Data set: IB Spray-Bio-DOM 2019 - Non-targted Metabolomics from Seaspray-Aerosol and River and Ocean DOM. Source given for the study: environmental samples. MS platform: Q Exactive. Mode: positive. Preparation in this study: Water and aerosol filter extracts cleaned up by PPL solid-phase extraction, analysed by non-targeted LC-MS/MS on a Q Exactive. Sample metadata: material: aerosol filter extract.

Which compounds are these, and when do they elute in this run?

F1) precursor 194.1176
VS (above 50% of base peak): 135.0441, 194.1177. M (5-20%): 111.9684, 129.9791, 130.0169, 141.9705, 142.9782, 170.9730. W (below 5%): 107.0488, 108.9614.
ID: Ion formula C11H16NO2+; adduct and structure open. Estimated probability 0.96. tR 1.2 min.
Possible structures for C11H16NO2 [M]+ (probability): (4-carboxyphenyl)methyl-trimethylazanium, C[N+](C)(C)Cc1ccc(C(=O)O)cc1, p=0.29 | not listed, p=0.71
Fragment ions: 107.0488: C7H7O+ | 135.0441: C8H7O2+ | 194.1177: precursor

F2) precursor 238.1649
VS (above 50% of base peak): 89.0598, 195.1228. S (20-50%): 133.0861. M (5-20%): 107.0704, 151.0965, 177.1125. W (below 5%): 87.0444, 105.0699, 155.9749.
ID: Ion formula C10H24NO5+; adduct and structure open. Estimated probability 0.99. tR 1.2 min.
Fragment ions: 89.0598: C4H9O2+ | 107.0704: C4H11O3+ | 133.0861: C6H13O3+ | 151.0965: C6H15O4+ | 177.1125: C8H17O4+ | 195.1228: C8H19O5+

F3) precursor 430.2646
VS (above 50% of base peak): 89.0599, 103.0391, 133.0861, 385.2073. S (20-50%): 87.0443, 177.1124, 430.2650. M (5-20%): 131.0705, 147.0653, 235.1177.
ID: Likely formula C18H36O10 ([M+NH4]+, ion C18H40NO10+). Estimated probability 0.94. tR 3.7 min.
Possible structures for C18H36O10 [M+NH4]+ (probability): CCOC(=O)COCCOCCOCCOCCOCCOCCOCCO, p=0.35 | COC(=O)CCOCCOCCOCCOCCOCCOCCOCCO, p=0.13 | not listed, p=0.52
Fragment ions: 87.0443: C4H7O2+ | 89.0599: C4H9O2+ | 103.0391: C4H7O3+ | 131.0705: C6H11O3+ | 133.0861: C6H13O3+ | 147.0653: C6H11O4+ | 177.1124: C8H17O4+ | 235.1177: C10H19O6+ | 385.2073: C16H33O10+ | 430.2650: precursor

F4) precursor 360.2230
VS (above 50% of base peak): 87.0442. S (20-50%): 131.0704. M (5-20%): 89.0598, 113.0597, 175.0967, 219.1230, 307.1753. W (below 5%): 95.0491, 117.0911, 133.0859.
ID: Ion formula C14H34NO9+; adduct and structure open. Another ion of the same compound would help confirm this. Estimated probability 0.94. tR 3.1 min.
Fragment ions: 87.0442: C4H7O2+ | 89.0598: C4H9O2+ | 113.0597: C6H9O2+ | 131.0704: C6H11O3+ | 175.0967: C8H15O4+ | 307.1753: C14H27O7+

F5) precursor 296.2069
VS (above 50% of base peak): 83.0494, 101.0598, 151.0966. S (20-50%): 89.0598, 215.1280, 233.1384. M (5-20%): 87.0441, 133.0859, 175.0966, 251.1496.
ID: Likely formula C13H26O6 ([M+NH4]+, ion C13H30NO6+). Estimated probability 0.97. tR 2.6 min.
Fragment ions: 83.0494: C5H7O+ | 87.0441: C4H7O2+ | 89.0598: C4H9O2+ | 101.0598: C5H9O2+ | 133.0859: C6H13O3+ | 151.0966: C6H15O4+ | 215.1280: C11H19O4+ | 233.1384: C11H21O5+ | 251.1496: C11H23O6+

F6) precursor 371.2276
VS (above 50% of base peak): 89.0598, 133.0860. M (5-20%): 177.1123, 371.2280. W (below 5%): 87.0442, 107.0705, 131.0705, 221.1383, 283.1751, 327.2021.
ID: Ion formula C16H35O9+; adduct and structure open. Estimated probability 0.99. tR 3.6 min.
Fragment ions: 89.0598: C4H9O2+ | 133.0860: C6H13O3+ | 177.1123: C8H17O4+ | 371.2280: precursor

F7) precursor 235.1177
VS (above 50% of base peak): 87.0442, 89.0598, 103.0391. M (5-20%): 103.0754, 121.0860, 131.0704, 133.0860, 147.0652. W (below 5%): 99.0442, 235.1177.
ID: Ion formula C10H19O6+; adduct and structure open. Estimated probability 0.99. tR 2.2 min.
Fragment ions: 87.0442: C4H7O2+ | 89.0598: C4H9O2+ | 99.0442: C5H7O2+ | 103.0391: C4H7O3+ | 103.0754: C5H11O2+ | 121.0860: C5H13O3+ | 131.0704: C6H11O3+ | 133.0860: C6H13O3+ | 147.0652: C6H11O4+ | 235.1177: precursor

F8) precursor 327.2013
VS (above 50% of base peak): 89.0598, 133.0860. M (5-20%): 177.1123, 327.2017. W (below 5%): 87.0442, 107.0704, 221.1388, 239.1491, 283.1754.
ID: Ion formula C14H31O8+; adduct and structure open. Estimated probability 1.00. tR 3.3 min.
Fragment ions: 89.0598: C4H9O2+ | 133.0860: C6H13O3+ | 177.1123: C8H17O4+ | 327.2017: precursor

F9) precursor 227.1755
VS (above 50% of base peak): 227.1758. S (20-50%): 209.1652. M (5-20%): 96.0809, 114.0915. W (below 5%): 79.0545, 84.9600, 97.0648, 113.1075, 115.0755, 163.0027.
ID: Ion formula C12H23N2O2+; adduct and structure open. Estimated probability 0.99. tR 2.4 min.
Fragment ions: 79.0545: C6H7+ | 96.0809: C6H10N+ | 97.0648: C6H9O+ | 113.1075: C6H13N2+ | 114.0915: C6H12NO+ | 209.1652: C12H21N2O+ | 227.1758: precursor

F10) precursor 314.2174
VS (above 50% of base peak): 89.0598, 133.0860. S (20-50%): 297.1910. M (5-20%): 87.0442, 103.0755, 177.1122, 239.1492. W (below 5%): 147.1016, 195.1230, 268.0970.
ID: Likely formula C13H28O7 ([M+NH4]+, ion C13H32NO7+). Estimated probability 0.97. tR 3.4 min.
Fragment ions: 87.0442: C4H7O2+ | 89.0598: C4H9O2+ | 103.0755: C5H11O2+ | 133.0860: C6H13O3+ | 147.1016: C7H15O3+ | 195.1230: C8H19O5+ | 239.1492: C10H23O6+ | 297.1910: C13H29O7+

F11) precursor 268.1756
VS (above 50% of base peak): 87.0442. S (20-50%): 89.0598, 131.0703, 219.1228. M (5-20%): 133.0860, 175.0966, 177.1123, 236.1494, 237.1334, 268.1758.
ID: Likely formula C11H22O6 ([M+NH4]+, ion C11H26NO6+). Estimated probability 0.98. tR 3.5 min.
Possible structures for C11H22O6 [M+NH4]+ (probability): methyl 3-[2-[2-(2-methoxyethoxy)ethoxy]ethoxy]propanoate, COCCOCCOCCOCCC(=O)OC, p=0.12 | not listed, p=0.88
Fragment ions: 87.0442: C4H7O2+ | 89.0598: C4H9O2+ | 131.0703: C6H11O3+ | 133.0860: C6H13O3+ | 175.0966: C8H15O4+ | 177.1123: C8H17O4+ | 219.1228: C10H19O5+ | 236.1494: C10H22NO5+ | 237.1334: C10H21O6+ | 268.1758: precursor

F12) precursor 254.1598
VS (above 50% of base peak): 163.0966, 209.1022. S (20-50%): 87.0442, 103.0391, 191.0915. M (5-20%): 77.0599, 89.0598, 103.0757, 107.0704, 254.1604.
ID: Likely formula C10H20O6 ([M+NH4]+, ion C10H24NO6+). Estimated probability 0.96. tR 1.4 min.
Possible structures for C10H20O6 [M+NH4]+ (probability): ethyl 2-[2-[2-(2-hydroxyethoxy)ethoxy]ethoxy]acetate, CCOC(=O)COCCOCCOCCO, p=0.23 | not listed, p=0.77
Fragment ions: 77.0599: C3H9O2+ | 87.0442: C4H7O2+ | 89.0598: C4H9O2+ | 103.0391: C4H7O3+ | 103.0757: C5H11O2+ | 107.0704: C4H11O3+ | 163.0966: C7H15O4+ | 191.0915: C8H15O5+ | 209.1022: C8H17O6+ | 254.1604: precursor

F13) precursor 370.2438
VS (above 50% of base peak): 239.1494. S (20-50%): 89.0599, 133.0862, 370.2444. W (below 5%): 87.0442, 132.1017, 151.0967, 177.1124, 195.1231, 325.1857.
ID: Ion formula C16H36NO8+; adduct and structure open. Another ion of the same compound would help confirm this. Estimated probability 0.93. tR 3.7 min.
Fragment ions: 89.0599: C4H9O2+ | 133.0862: C6H13O3+ | 177.1124: C8H17O4+ | 239.1494: C10H23O6+ | 370.2444: precursor

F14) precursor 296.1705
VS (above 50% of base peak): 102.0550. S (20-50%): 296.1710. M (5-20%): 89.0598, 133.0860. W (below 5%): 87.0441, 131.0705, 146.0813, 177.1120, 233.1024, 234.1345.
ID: Ion formula C12H26NO7+; adduct and structure open. Class: Carboxylic acids and derivatives. Estimated probability 1.00. tR 2.8 min.
Fragment ions: 89.0598: C4H9O2+ | 102.0550: C4H8NO2+ | 133.0860: C6H13O3+ | 296.1710: precursor

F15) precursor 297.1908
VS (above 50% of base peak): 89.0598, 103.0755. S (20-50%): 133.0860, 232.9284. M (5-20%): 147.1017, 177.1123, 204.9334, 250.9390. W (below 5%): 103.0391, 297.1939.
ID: Likely formula C13H28O7 ([M+H]+, ion C13H29O7+). Estimated probability 0.94. tR 3.6 min.
Possible structures for C13H28O7 [M+H]+ (probability): hexaethylene glycol monomethyl ether, COCCOCCOCCOCCOCCOCCO, p=0.46 | not listed, p=0.54
Fragment ions: 89.0598: C4H9O2+ | 103.0755: C5H11O2+ | 133.0860: C6H13O3+ | 147.1017: C7H15O3+ | 177.1123: C8H17O4+ | 297.1939: precursor

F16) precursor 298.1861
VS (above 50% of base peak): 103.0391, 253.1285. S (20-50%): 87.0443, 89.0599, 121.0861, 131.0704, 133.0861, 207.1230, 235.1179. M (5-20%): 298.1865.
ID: Likely formula C12H24O7 ([M+NH4]+, ion C12H28NO7+). Estimated probability 0.97. tR 2.5 min.
Possible structures for C12H24O7 [M+NH4]+ (probability): CCOC(=O)COCCOCCOCCOCCO, p=0.48 | not listed, p=0.52
Fragment ions: 87.0443: C4H7O2+ | 89.0599: C4H9O2+ | 103.0391: C4H7O3+ | 121.0861: C5H13O3+ | 131.0704: C6H11O3+ | 133.0861: C6H13O3+ | 207.1230: C9H19O5+ | 235.1179: C10H19O6+ | 253.1285: C10H21O7+ | 298.1865: precursor

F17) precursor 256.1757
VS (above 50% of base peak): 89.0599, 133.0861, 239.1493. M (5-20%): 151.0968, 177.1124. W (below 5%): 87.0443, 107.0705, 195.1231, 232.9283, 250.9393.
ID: pentaethylene glycol, OCCOCCOCCOCCOCCO; C10H22O6, [M+NH4]+. No standard was run. Estimated probability 0.91. tR 2.5 min.
Possible structures for C10H22O6 [M+NH4]+ (probability): pentaethylene glycol, OCCOCCOCCOCCOCCO, p=0.91 | not listed, p=0.09
Fragment ions: 89.0599: C4H9O2+ (piece *CCOCCO) | 133.0861: C6H13O3+ (piece *CCOCCOCCO) | 151.0968: C6H15O4+ (piece *OCCOCCOCCO) | 177.1124: C8H17O4+ (piece *CCOCCOCCOCCO) | 195.1231: C8H19O5+ (piece *OCCOCCOCCOCCO) | 239.1493: C10H23O6+

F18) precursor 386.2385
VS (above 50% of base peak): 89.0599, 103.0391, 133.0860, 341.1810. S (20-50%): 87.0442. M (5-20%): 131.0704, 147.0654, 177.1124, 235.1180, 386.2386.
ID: Likely formula C16H32O9 ([M+NH4]+, ion C16H36NO9+). Estimated probability 0.97. tR 3.4 min.
Possible structures for C16H32O9 [M+NH4]+ (probability): CCOC(=O)COCCOCCOCCOCCOCCOCCO, p=0.14 | not listed, p=0.86
Fragment ions: 87.0442: C4H7O2+ | 89.0599: C4H9O2+ | 103.0391: C4H7O3+ | 131.0704: C6H11O3+ | 133.0860: C6H13O3+ | 147.0654: C6H11O4+ | 177.1124: C8H17O4+ | 341.1810: C14H29O9+ | 386.2386: precursor

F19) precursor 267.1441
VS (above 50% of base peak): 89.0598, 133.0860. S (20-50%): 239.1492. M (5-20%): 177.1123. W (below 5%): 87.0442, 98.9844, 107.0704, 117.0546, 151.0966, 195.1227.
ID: Likely formula C11H22O7 ([M+H]+, ion C11H23O7+). Estimated probability 0.96. tR 3.2 min.
Possible structures for C11H22O7 [M+H]+ (probability): O=COCCOCCOCCOCCOCCO (in silico), p=0.20 | not listed, p=0.80
Fragment ions: 89.0598: C4H9O2+ | 133.0860: C6H13O3+ | 151.0966: C6H15O4+ | 177.1123: C8H17O4+ | 239.1492: C10H23O6+

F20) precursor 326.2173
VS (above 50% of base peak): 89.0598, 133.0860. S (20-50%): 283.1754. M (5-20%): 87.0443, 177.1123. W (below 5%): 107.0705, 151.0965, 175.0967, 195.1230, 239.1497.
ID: Likely formula C14H28O7 ([M+NH4]+, ion C14H32NO7+). Estimated probability 0.90. tR 2.9 min.
Possible structures (probability): 21-Crown-7, C1COCCOCCOCCOCCOCCOCCO1 as [M+NH4]+, p=0.30 | C=COCCOCCOCCOCCOCCOCCO as [M+NH4]+, p=0.12 | 2-methyl-1,3,6,9,12,15,18-heptaoxacycloicosane, CC1OCCOCCOCCOCCOCCOCCO1 as [M+NH4]+, p=0.07 | NCCOCCOCCOCCOCCOCCOCCO as [M+H]+, p=0.03 | not listed, p=0.48
Fragment ions: 87.0443: C4H7O2+ | 89.0598: C4H9O2+ | 133.0860: C6H13O3+ | 177.1123: C8H17O4+ | 195.1230: C8H19O5+ | 283.1754: C12H27O7+

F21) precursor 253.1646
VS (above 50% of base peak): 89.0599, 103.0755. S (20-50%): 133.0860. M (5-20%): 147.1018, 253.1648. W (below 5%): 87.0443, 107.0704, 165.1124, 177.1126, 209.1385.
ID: Ion formula C11H25O6+; adduct and structure open. Estimated probability 1.00. tR 3.3 min.
Fragment ions: 89.0599: C4H9O2+ | 103.0755: C5H11O2+ | 133.0860: C6H13O3+ | 147.1018: C7H15O3+ | 177.1126: C8H17O4+ | 253.1648: precursor

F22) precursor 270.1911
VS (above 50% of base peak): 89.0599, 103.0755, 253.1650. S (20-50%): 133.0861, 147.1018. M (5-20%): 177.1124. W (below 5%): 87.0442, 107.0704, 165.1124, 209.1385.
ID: 2,5,8,11,14-Pentaoxahexadecan-16-ol, COCCOCCOCCOCCOCCO; C11H24O6, [M+NH4]+. No standard was run. Estimated probability 0.95. tR 3.3 min.
Possible structures for C11H24O6 [M+NH4]+ (probability): 2,5,8,11,14-Pentaoxahexadecan-16-ol, COCCOCCOCCOCCOCCO, p=0.95 | not listed, p=0.05
Fragment ions: 89.0599: C4H9O2+ | 103.0755: C5H11O2+ (piece *CCOCCOC) | 133.0861: C6H13O3+ | 147.1018: C7H15O3+ (piece *CCOCCOCCOC) | 177.1124: C8H17O4+ | 253.1650: C11H25O6+

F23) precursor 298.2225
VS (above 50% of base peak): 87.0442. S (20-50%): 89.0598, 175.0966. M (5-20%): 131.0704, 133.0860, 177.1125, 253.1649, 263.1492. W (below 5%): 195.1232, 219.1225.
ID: Likely formula C13H28O6 ([M+NH4]+, ion C13H32NO6+). Estimated probability 0.93. tR 3.0 min.
Fragment ions: 87.0442: C4H7O2+ | 89.0598: C4H9O2+ | 131.0704: C6H11O3+ | 133.0860: C6H13O3+ | 253.1649: C11H25O6+

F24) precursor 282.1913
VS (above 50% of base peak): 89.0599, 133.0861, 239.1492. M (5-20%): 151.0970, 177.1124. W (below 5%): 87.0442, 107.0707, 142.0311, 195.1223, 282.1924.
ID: Ion formula C12H28NO6+; adduct and structure open. Estimated probability 0.99. tR 2.3 min.
Fragment ions: 89.0599: C4H9O2+ | 133.0861: C6H13O3+ | 151.0970: C6H15O4+ | 177.1124: C8H17O4+ | 195.1223: C8H19O5+ | 239.1492: C10H23O6+ | 282.1924: precursor

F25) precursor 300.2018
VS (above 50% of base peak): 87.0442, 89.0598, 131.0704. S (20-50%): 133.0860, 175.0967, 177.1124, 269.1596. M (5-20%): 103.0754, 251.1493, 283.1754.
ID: Likely formula C12H26O7 ([M+NH4]+, ion C12H30NO7+). Estimated probability 0.98. tR 3.6 min.
Possible structures for C12H26O7 [M+NH4]+ (probability): COC(COCCOCCOCCOCCO)OC, p=0.27 | not listed, p=0.73
Fragment ions: 87.0442: C4H7O2+ | 89.0598: C4H9O2+ | 103.0754: C5H11O2+ | 131.0704: C6H11O3+ | 133.0860: C6H13O3+ | 251.1493: C11H23O6+ | 269.1596: C11H25O7+ | 283.1754: C12H27O7+

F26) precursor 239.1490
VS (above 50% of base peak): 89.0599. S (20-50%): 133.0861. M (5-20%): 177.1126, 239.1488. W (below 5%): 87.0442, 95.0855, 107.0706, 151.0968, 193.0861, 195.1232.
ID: Ion formula C10H23O6+; adduct and structure open. Estimated probability 1.00. tR 2.9 min.
Fragment ions: 89.0599: C4H9O2+ | 133.0861: C6H13O3+ | 177.1126: C8H17O4+ | 239.1488: precursor

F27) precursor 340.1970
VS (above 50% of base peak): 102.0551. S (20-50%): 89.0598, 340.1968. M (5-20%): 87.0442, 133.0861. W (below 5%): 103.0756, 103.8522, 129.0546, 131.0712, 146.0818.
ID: Likely formula C14H29NO8 ([M+H]+, ion C14H30NO8+). Estimated probability 0.99. tR 3.2 min.
Possible structures for C14H29NO8 [M+H]+ (probability): NC(=O)COCCOCCOCCOCCOCCOCCO, p=0.30 | CNC(=O)OCCOCCOCCOCCOCCOCCO, p=0.18 | NCC(=O)OCCOCCOCCOCCOCCOCCO, p=0.17 | not listed, p=0.35
Fragment ions: 87.0442: C4H7O2+ | 89.0598: C4H9O2+ | 102.0551: C4H8NO2+ | 133.0861: C6H13O3+ | 340.1968: precursor

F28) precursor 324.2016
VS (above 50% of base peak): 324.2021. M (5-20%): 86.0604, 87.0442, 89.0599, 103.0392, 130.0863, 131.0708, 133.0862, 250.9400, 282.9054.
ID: Ion formula C14H30NO7+; adduct and structure open. Another ion of the same compound would help confirm this. Estimated probability 0.93. tR 3.6 min.
Fragment ions: 86.0604: C4H8NO+ | 87.0442: C4H7O2+ | 89.0599: C4H9O2+ | 103.0392: C4H7O3+ | 130.0863: C6H12NO2+ | 131.0708: C6H11O3+ | 133.0862: C6H13O3+ | 324.2021: precursor

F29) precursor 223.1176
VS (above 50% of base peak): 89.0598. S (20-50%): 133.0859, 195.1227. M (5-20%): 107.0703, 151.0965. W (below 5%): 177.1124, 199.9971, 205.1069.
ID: Ion formula C9H19O6+; adduct and structure open. Estimated probability 1.00. tR 2.7 min.
Fragment ions: 89.0598: C4H9O2+ | 107.0703: C4H11O3+ | 133.0859: C6H13O3+ | 151.0965: C6H15O4+ | 177.1124: C8H17O4+ | 195.1227: C8H19O5+

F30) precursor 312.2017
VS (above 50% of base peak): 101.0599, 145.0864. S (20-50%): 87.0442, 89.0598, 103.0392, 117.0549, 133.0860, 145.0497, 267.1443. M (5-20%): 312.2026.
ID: Likely formula C13H26O7 ([M+NH4]+, ion C13H30NO7+). Estimated probability 0.96. tR 3.3 min.
Possible structures for C13H26O7 [M+NH4]+ (probability): CCOC(=O)CCOCCOCCOCCOCCO, p=0.41 | 1,4,7,10,13,16-hexaoxacyclooctadec-2-ylmethanol, OCC1COCCOCCOCCOCCOCCO1, p=0.05 | O=CCCOCCOCCOCCOCCOCCO (in silico), p=0.03 | not listed, p=0.51
Fragment ions: 87.0442: C4H7O2+ | 89.0598: C4H9O2+ | 101.0599: C5H9O2+ | 103.0392: C4H7O3+ | 117.0549: C5H9O3+ | 133.0860: C6H13O3+ | 145.0497: C6H9O4+ | 145.0864: C7H13O3+ | 267.1443: C11H23O7+ | 312.2026: precursor

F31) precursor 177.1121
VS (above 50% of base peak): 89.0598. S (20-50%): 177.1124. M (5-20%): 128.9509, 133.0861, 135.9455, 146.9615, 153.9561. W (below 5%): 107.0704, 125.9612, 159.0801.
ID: Ion formula C8H17O4+; adduct and structure open. Estimated probability 0.98. tR 1.3 min.
Fragment ions: 89.0598: C4H9O2+ | 133.0861: C6H13O3+ | 177.1124: precursor
